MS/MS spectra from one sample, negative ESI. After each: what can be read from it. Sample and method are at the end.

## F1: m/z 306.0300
79.957 (5), 96.960 (12, HO4S-), 109.029 (69, C6H5O2-), 140.999 (3), 143.071 (2), 144.945 (22), 146.961 (4), 174.956 (2), 177.059 (4), 183.066 (100, C9H11O4-), 219.106 (14), 245.013 (9, C9H9O6S- (CH3NO2 lost)), 263.023 (3), 306.029 (13, C10H12NO8S- precursor)
What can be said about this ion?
C10H12NO8S-; most likely C10H13NO8S as [M-H]-. No structure assigned. Collision energy 30.
Ranked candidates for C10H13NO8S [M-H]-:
NC(=O)OCC(O)COc1ccccc1OS(=O)(=O)O (in silico) 0.08
NC(=O)OCC(COc1ccccc1O)OS(=O)(=O)O (in silico) 0.04
not listed 0.88

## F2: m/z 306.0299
96.960 (4, HO4S-), 109.029 (9, C6H5O2-), 144.945 (14), 174.956 (5, CH3O8S-), 175.959 (5), 177.059 (6), 183.066 (58, C9H11O4-), 216.930 (16), 219.106 (5), 245.013 (15, C9H9O6S- (CH3NO2 lost)), 261.979 (3), 263.023 (4, C9H11O7S- (HNCO lost)), 270.042 (4), 306.029 (100, C10H12NO8S- precursor)
Which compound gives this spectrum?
C10H12NO8S-; most likely C10H13NO8S as [M-H]-. No structure assigned. Collision energy 20.
Ranked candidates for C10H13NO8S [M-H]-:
NC(=O)OCC(O)COc1ccccc1OS(=O)(=O)O (in silico) 0.08
NC(=O)OCC(COc1ccccc1O)OS(=O)(=O)O (in silico) 0.04
not listed 0.88

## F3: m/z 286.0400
119.050 (100, C8H7O-), 145.062 (2), 163.076 (3), 188.072 (3), 206.082 (98, C11H12NO3- (SO3 lost)), 207.066 (5, C11H11O4- (HNO2S lost))
Annotation?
C11H12NO6S-; most likely C11H13NO6S as [M-H]-. No structure assigned. Collision energy 40.
Ranked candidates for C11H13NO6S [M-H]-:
O=C(C=Cc1ccc(OS(=O)(=O)O)cc1)NCCO (in silico) 0.11
not listed 0.89

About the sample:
Source given for the study: Homo sapiens
Data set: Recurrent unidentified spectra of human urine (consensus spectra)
